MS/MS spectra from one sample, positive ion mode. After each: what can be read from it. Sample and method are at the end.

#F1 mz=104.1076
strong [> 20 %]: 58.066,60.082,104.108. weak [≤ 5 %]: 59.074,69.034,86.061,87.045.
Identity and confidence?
[M]+ of C5H14NO: Choline, C[N+](C)(C)CCO. Likely class: Organonitrogen compounds. (p = 0.92). Retention time: 0.9 min.
Structure candidates for C5H14NO [M]+, most likely first: Choline, C[N+](C)(C)CCO, p=0.92; something else, p=0.08
Assigned peaks: 58.066: C3H8N+ dimethyliminium; 60.082: C3H10N+ protonated trimethylamine; 104.108: C5H14NO+ precursor

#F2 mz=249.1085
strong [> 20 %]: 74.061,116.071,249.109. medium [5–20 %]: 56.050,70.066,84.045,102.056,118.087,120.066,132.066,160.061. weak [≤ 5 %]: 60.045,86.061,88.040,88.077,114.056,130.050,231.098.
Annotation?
C9H17N2O6+; most likely C9H16N2O6 as [M+H]+. No structure assigned. (p = 0.96). Retention time: 1.0 min.
Structure candidates for C9H16N2O6 [M+H]+, most likely first: 2-[2-[bis(carboxymethyl)amino]ethyl-methylamino]acetic acid, CN(CCN(CC(=O)O)CC(=O)O)CC(=O)O, p=0.49; CC(NCCN(CC(=O)O)CC(=O)O)C(=O)O (in silico), p=0.06; something else, p=0.45
Assigned peaks: 56.050: C3H6N+ (C6H11NO6 lost); 70.066: C4H8N+ (C5H9NO6 lost); 74.061: C3H8NO+ (C6H9NO5 lost); 84.045: C4H6NO+ (C5H11NO5 lost); 102.056: C4H8NO2+ (C5H9NO4 lost); 116.071: C5H10NO2+ (C4H7NO4 lost); 118.087: C5H12NO2+ (C4H5NO4 lost); 120.066: C4H10NO3+ (C5H7NO3 lost); 132.066: C5H10NO3+ (C4H7NO3 lost); 160.061: C6H10NO4+ (C3H7NO2 lost); 249.109: C9H17N2O6+ precursor

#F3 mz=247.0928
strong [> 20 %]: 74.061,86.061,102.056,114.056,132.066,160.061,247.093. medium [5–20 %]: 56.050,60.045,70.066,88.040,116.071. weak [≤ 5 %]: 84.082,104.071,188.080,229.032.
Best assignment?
Ion formula C9H15N2O6+; adduct and structure open. (p = 1.00). Retention time: 1.0 min.
Structure candidates, most likely first: O=C(O)CN(CO)CCN(CC(=O)O)CC(=O)O as [M+H-H2O]+, p=0.17; C=[N+](CCN(CC(=O)O)CC(=O)O)CC(=O)O as [M]+, p=0.06; something else, p=0.77
Assigned peaks: 56.050: C3H6N+ (C6H9NO6 lost); 60.045: C2H6NO+ (C7H9NO5 lost); 70.066: C4H8N+ (C5H7NO6 lost); 74.061: C3H8NO+ (C6H7NO5 lost); 86.061: C4H8NO+ (C5H7NO5 lost); 88.040: C3H6NO2+ (C6H9NO4 lost); 102.056: C4H8NO2+ (C5H7NO4 lost); 114.056: C5H8NO2+ (C4H7NO4 lost); 116.071: C5H10NO2+ (C4H5NO4 lost); 132.066: C5H10NO3+ (C4H5NO3 lost); 160.061: C6H10NO4+ (C3H5NO2 lost); 247.093: C9H15N2O6+ precursor

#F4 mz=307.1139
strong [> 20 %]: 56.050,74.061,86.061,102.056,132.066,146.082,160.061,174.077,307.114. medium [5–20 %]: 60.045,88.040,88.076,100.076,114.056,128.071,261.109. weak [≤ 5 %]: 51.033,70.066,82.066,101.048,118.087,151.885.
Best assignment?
C11H19N2O8+; most likely C11H18N2O8 as [M+H]+. No structure assigned. (p = 0.97). Retention time: 1.0 min.
Structure candidates for C11H18N2O8 [M+H]+, most likely first: CC(C(=O)O)N(CCN(CC(=O)O)CC(=O)O)CC(=O)O, p=0.14; COC(=O)CN(CCN(CC(=O)O)CC(=O)O)CC(=O)O (in silico), p=0.04; CC(CN(CC(=O)O)CC(=O)O)N(CC(=O)O)CC(=O)O, p=0.03; something else, p=0.79
Assigned peaks: 56.050: C3H6N+; 60.045: C2H6NO+; 74.061: C3H8NO+; 86.061: C4H8NO+; 88.040: C3H6NO2+; 88.076: C4H10NO+; 100.076: C5H10NO+; 102.056: C4H8NO2+; 114.056: C5H8NO2+ (C6H11NO6 lost); 118.087: C5H12NO2+ (C6H7NO6 lost); 128.071: C6H10NO2+ (C5H9NO6 lost); 132.066: C5H10NO3+ (C6H9NO5 lost); 146.082: C6H12NO3+ (C5H7NO5 lost); 160.061: C6H10NO4+ (C5H9NO4 lost); 174.077: C7H12NO4+ (C4H7NO4 lost); 261.109: C10H17N2O6+ (CH2O2 lost); 307.114: C11H19N2O8+ precursor

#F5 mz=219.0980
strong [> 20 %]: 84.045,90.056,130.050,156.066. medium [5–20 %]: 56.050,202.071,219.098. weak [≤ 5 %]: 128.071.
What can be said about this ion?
Putatively Gamma-Glutamylalanine (C8H14N2O5, [M+H]+): CC(NC(=O)CCC(N)C(=O)O)C(=O)O. Retention time: 1.1 min.
Assigned peaks: 56.050: C3H6N+ (C5H9NO5 lost); 84.045: C4H6NO+ (C4H9NO4 lost); 90.056: C3H8NO2+ (C5H7NO3 lost); 128.071: C6H10NO2+ (C2H5NO3 lost); 130.050: C5H8NO3+ (C3H7NO2 lost); 156.066: C7H10NO3+ (CH5NO2 lost); 202.071: C8H12NO5+ (NH3 lost); 219.098: C8H15N2O5+ precursor

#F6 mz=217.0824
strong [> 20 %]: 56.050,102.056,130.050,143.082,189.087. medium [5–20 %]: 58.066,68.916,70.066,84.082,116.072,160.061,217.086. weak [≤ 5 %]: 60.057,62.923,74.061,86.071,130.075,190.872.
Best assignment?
C8H13N2O5+; most likely C8H12N2O5 as [M+H]+. No structure assigned. (p = 0.80). Retention time: 1.1 min.
Structure candidates, most likely first: 2-[4-(carboxymethyl)-3-oxopiperazin-1-yl]acetic acid, O=C(O)CN1CCN(CC(=O)O)C(=O)C1 as [M+H]+, p=0.29; Ethylenediaminetriacetic acid, O=C(O)CNCCN(CC(=O)O)CC(=O)O as [M+H-H2O]+, p=0.18; something else, p=0.53
Assigned peaks: 56.050: C3H6N+ (C5H7NO5 lost); 58.066: C3H8N+ (C5H5NO5 lost); 70.066: C4H8N+ (C4H5NO5 lost); 74.061: C3H8NO+ (C5H5NO4 lost); 84.082: C5H10N+ (C3H3NO5 lost); 102.056: C4H8NO2+ (C4H5NO3 lost); 116.072: C5H10NO2+ (C3H3NO3 lost); 130.050: C5H8NO3+ (C3H5NO2 lost); 143.082: C6H11N2O2+ (C2H2O3 lost); 160.061: C6H10NO4+ (C2H3NO lost); 189.087: C7H13N2O4+ (CO lost)

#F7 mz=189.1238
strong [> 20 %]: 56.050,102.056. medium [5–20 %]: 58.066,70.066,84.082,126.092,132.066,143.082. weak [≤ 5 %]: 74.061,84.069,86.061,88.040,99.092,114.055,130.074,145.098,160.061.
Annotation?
C8H17N2O3+; most likely C8H16N2O3 as [M+H]+. No structure assigned. (p = 0.95). Retention time: 1.1 min.
Assigned peaks: 56.050: C3H6N+ (C5H11NO3 lost); 58.066: C3H8N+ (C5H9NO3 lost); 70.066: C4H8N+ (C4H9NO3 lost); 74.061: C3H8NO+ (C5H9NO2 lost); 84.082: C5H10N+ (C3H7NO3 lost); 102.056: C4H8NO2+ (C4H9NO lost); 114.055: C5H8NO2+ (C3H9NO lost); 126.092: C7H12NO+ (CH5NO2 lost); 132.066: C5H10NO3+ (C3H7N lost); 143.082: C6H11N2O2+ (C2H6O lost)

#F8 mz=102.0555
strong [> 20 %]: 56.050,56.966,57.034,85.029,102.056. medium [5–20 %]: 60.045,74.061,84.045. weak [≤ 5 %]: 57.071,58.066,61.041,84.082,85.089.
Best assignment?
Ion formula C4H8NO2+; adduct and structure open. (p = 0.92) Possibly an in-source product of F4. Retention time: 1.1 min.
Assigned peaks: 56.050: C3H6N+ (CH2O2 lost); 57.034: C3H5O+ (CH3NO lost); 60.045: C2H6NO+ (C2H2O lost); 74.061: C3H8NO+ (CO lost); 84.045: C4H6NO+ (H2O lost); 85.029: C4H5O2+ (NH3 lost); 102.056: C4H8NO2+ precursor

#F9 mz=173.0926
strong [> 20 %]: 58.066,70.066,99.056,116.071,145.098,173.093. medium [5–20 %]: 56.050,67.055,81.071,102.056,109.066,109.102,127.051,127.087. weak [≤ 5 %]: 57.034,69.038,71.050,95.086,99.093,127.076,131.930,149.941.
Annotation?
Ion formula C7H13N2O3+; adduct and structure open. (p = 0.99). Retention time: 1.1 min.
Structure candidates for C7H12N2O3 [M+H]+, most likely first: 2-(3-oxopiperazin-1-yl)propanoic acid, CC(C(=O)O)N1CCNC(=O)C1, p=0.07; Glycyl-L-proline, NCC(=O)N1CCCC1C(=O)O, p=0.03; something else, p=0.90
Assigned peaks: 56.050: C3H6N+ (C4H7NO3 lost); 58.066: C3H8N+ (C4H5NO3 lost); 67.055: C5H7+ (C2H6N2O3 lost); 70.066: C4H8N+ (C3H5NO3 lost); 81.071: C6H9+ (CH4N2O3 lost); 99.056: C4H7N2O+ (C3H6O2 lost); 102.056: C4H8NO2+ (C3H5NO lost); 116.071: C5H10NO2+ (C2H3NO lost); 127.051: C5H7N2O2+ (C2H6O lost); 127.087: C6H11N2O+ (CH2O2 lost); 145.098: C6H13N2O2+ (CO lost); 173.093: C7H13N2O3+ precursor

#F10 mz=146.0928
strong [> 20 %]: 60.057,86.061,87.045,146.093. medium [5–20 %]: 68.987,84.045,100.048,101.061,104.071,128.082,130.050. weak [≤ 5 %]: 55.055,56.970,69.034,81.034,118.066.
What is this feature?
C5H11N3O2, seen as [M+H]+. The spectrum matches 4-guanidinobutanoic acid, N=C(N)NCCCC(=O)O (MSI level 2). Retention time: 1.1 min.
Assigned peaks: 69.034: C4H5O+ (CH7N3O lost); 86.061: C4H8NO+ (CH4N2O lost); 87.045: C4H7O2+ (CH5N3 lost); 104.071: C4H10NO2+ (CH2N2 lost); 128.082: C5H10N3O+ (H2O lost); 146.093: C5H12N3O2+ precursor

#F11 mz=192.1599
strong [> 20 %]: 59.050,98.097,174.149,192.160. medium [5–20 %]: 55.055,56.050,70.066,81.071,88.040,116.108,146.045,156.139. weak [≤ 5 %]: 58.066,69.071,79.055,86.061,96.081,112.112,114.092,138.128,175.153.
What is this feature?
Level 2: Triisopropanolamine | C9H21NO3 | [M+H]+ | CC(O)CN(CC(C)O)CC(C)O. Retention time: 1.2 min.
Assigned peaks: 55.055: C4H7+ (C5H15NO3 lost); 56.050: C3H6N+ (C6H16O3 lost); 58.066: C3H8N+ (C6H14O3 lost); 59.050: C3H7O+ (C6H15NO2 lost); 69.071: C5H9+ (C4H13NO3 lost); 70.066: C4H8N+ (C5H14O3 lost); 79.055: C6H7+ (C3H15NO3 lost); 81.071: C6H9+ (C3H13NO3 lost); 96.081: C6H10N+ (C3H12O3 lost); 98.097: C6H12N+ (C3H10O3 lost); 112.112: C7H14N+ (C2H8O3 lost); 114.092: C6H12NO+ (C3H10O2 lost); 116.108: C6H14NO+ (C3H8O2 lost); 138.128: C9H16N+ (3 H2O lost); 156.139: C9H18NO+ (2 H2O lost); 174.149: C9H20NO2+ (H2O lost); 192.160: C9H22NO3+ precursor

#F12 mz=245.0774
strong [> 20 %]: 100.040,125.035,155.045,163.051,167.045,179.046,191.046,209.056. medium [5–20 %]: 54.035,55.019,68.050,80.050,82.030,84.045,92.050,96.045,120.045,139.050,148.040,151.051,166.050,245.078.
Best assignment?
C9H12N2O6, seen as [M+H]+. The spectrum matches Pseudouridine, c1(O)nc(O)ncc1C1OC(CO)C(O)C1O (MSI level 2). Retention time: 1.2 min.
Assigned peaks: 55.019: C3H3O+ (C6H10N2O5 lost); 80.050: C5H6N+ (C4H7NO6 lost); 82.030: C4H4NO+ (C5H9NO5 lost); 84.045: C4H6NO+ (C5H7NO5 lost); 92.050: C6H6N+ (C3H7NO6 lost); 96.045: C5H6NO+ (C4H7NO5 lost); 100.040: C4H6NO2+ (C5H7NO4 lost); 120.045: C7H6NO+ (C2H7NO5 lost); 125.035: C5H5N2O2+ (C4H8O4 lost); 139.050: C6H7N2O2+ (C3H6O4 lost); 148.040: C8H6NO2+ (CH7NO4 lost); 151.051: C7H7N2O2+ (C2H6O4 lost); 155.045: C6H7N2O3+ (C3H6O3 lost); 163.051: C8H7N2O2+ (CH6O4 lost); 166.050: C8H8NO3+ (CH5NO3 lost); 167.045: C7H7N2O3+ (C2H6O3 lost); 179.046: C8H7N2O3+ (CH6O3 lost); 191.046: C9H7N2O3+ (3 H2O lost); 245.078: C9H13N2O6+ precursor

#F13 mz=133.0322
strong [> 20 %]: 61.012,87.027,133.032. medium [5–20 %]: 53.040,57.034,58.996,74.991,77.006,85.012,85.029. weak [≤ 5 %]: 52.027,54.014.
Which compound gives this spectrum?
Ion formula C5H9O2S+; adduct and structure open. (p = 1.00). Retention time: 1.2 min.
Assigned peaks: 53.040: C4H5+ (CH4O2S lost); 57.034: C3H5O+ (C2H4OS lost); 58.996: C2H3S+ (C3H6O2 lost); 61.012: C2H5S+ (C3H4O2 lost); 74.991: C2H3OS+ (C3H6O lost); 77.006: C2H5OS+ (C3H4O lost); 85.012: C4H5S+ (CH4O2 lost); 85.029: C4H5O2+ (CH4S lost); 87.027: C4H7S+ (CH2O2 lost); 133.032: C5H9O2S+ precursor

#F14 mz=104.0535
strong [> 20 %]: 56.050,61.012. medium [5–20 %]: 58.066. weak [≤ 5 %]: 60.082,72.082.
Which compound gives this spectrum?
Ion formula C4H10NS+; adduct and structure open. May be an in-source fragment. (p = 1.00). Retention time: 1.2 min.
Assigned peaks: 56.050: C3H6N+ (CH4S lost); 58.066: C3H8N+ (CH2S lost); 61.012: C2H5S+ (C2H5N lost)

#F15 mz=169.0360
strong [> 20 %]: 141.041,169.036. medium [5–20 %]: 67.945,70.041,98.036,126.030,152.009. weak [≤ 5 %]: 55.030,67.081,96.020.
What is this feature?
Neutral formula C5H4N4O3 ([M+H]+); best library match Uric acid, SMILES O=c1[nH]c(=O)c2[nH]c(=O)[nH]c2[nH]1. Retention time: 1.2 min.
Assigned peaks: 55.030: C2H3N2+ (C3H2N2O3 lost); 96.020: C3H2N3O+ (C2H3NO2 lost); 98.036: C3H4N3O+ (C2HNO2 lost); 126.030: C4H4N3O2+ (HNCO lost); 141.041: C4H5N4O2+ (CO lost); 169.036: C5H5N4O3+ precursor

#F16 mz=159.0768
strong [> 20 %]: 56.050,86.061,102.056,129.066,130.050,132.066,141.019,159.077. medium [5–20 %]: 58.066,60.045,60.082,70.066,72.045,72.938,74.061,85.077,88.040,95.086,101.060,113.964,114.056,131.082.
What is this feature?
Ion formula C6H11N2O3+; adduct and structure open. (p = 0.97). Retention time: 1.3 min.
Structure candidates for C6H10N2O3 [M+H]+, most likely first: 2-[cyanomethyl(2-hydroxyethyl)amino]acetic acid, N#CCN(CCO)CC(=O)O, p=0.19; something else, p=0.81
Assigned peaks: 56.050: C3H6N+ (C3H5NO3 lost); 58.066: C3H8N+ (C3H3NO3 lost); 60.045: C2H6NO+ (C4H5NO2 lost); 60.082: C3H10N+ (C3HNO3 lost); 70.066: C4H8N+ (C2H3NO3 lost); 72.045: C3H6NO+ (C3H5NO2 lost); 74.061: C3H8NO+ (C3H3NO2 lost); 85.077: C4H9N2+ (C2H2O3 lost); 86.061: C4H8NO+ (C2H3NO2 lost); 88.040: C3H6NO2+ (C3H5NO lost); 101.060: C5H9O2+ (CH2N2O lost); 102.056: C4H8NO2+ (C2H3NO lost); 114.056: C5H8NO2+ (CH3NO lost); 129.066: C5H9N2O2+ (CH2O lost); 130.050: C5H8NO3+ (CH3N lost); 131.082: C5H11N2O2+ (CO lost); 132.066: C5H10NO3+ (HCN lost); 159.077: C6H11N2O3+ precursor

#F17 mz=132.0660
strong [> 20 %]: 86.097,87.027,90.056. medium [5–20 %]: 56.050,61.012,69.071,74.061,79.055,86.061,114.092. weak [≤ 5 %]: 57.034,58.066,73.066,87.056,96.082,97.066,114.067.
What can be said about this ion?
C5H10NO3+; most likely C5H9NO3 as [M+H]+. No structure assigned. (p = 0.98). Retention time: 1.3 min.
Structure candidates for C5H9NO3 [M+H]+, most likely first: N-acetylalanine, CC(=O)NC(C)C(=O)O, p=0.20; something else, p=0.80
Assigned peaks: 56.050: C3H6N+ (C2H4O3 lost); 74.061: C3H8NO+ (C2H2O2 lost); 86.061: C4H8NO+ (CH2O2 lost); 90.056: C3H8NO2+ (C2H2O lost)

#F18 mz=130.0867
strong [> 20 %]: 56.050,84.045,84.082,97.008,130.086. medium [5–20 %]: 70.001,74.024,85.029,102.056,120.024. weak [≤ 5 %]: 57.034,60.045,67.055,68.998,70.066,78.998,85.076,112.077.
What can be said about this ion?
Ion formula C6H12NO2+; adduct and structure open. (p = 1.00). Retention time: 1.3 min.
Structure candidates for C6H11NO2 [M+H]+, most likely first: Pipecolic acid, O=C(O)C1CCCCN1, p=0.14; 2-iminohexanoic acid, CCCCC(=N)C(=O)O, p=0.04; 2-imino-3-methylpentanoic acid, CCC(C)C(=N)C(=O)O, p=0.03; something else, p=0.79
Assigned peaks: 56.050: C3H6N+ (C3H6O2 lost); 67.055: C5H7+ (CH5NO2 lost); 70.066: C4H8N+ (C2H4O2 lost); 74.024: C2H4NO2+ (C4H8 lost); 84.045: C4H6NO+ (C2H6O lost); 84.082: C5H10N+ (CH2O2 lost); 85.029: C4H5O2+ (C2H7N lost); 102.056: C4H8NO2+ (C2H4 lost); 130.086: C6H12NO2+ precursor

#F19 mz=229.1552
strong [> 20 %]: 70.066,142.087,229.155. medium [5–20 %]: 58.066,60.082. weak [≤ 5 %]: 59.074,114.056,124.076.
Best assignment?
Ion formula C11H21N2O3+; adduct and structure open. Likely class: Carboxylic acids and derivatives. (p = 0.99). Retention time: 1.3 min.
Structure candidates for C11H20N2O3 [M]+, most likely first: Tmap, CC(C(=O)N1CCCC1C(=O)[O-])[N+](C)(C)C, p=0.61; something else, p=0.39
Assigned peaks: 58.066: C3H8N+ (C8H13NO3 lost); 60.082: C3H10N+ (C8H11NO3 lost); 70.066: C4H8N+ (C7H13NO3 lost); 114.056: C5H8NO2+ (C6H13NO lost); 124.076: C7H10NO+ (C4H11NO2 lost); 142.087: C7H12NO2+ (C4H9NO lost); 229.155: C11H21N2O3+ precursor

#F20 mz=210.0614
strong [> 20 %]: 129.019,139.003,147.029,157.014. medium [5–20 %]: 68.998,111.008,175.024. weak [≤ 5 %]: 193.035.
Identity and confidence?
Level 2: Citric acid | C6H8O7 | [M+NH4]+ | O=C(O)CC(O)(CC(=O)O)C(=O)O. Retention time: 1.3 min.
Assigned peaks: 68.998: C3HO2+ (C3H11NO5 lost); 111.008: C5H3O3+ (CH9NO4 lost); 129.019: C5H5O4+ (CH7NO3 lost); 147.029: C5H7O5+ (CH5NO2 lost); 157.014: C6H5O5+ (2 H2O + NH3 lost); 175.024: C6H7O6+ (H2O + NH3 lost); 193.035: C6H9O7+ (NH3 lost)

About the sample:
Instrument: Q Exactive
Preparation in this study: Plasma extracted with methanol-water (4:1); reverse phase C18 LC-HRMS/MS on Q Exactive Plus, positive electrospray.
Method: C18 positive, Q Exactive Plus
Run type: pooled QC
Data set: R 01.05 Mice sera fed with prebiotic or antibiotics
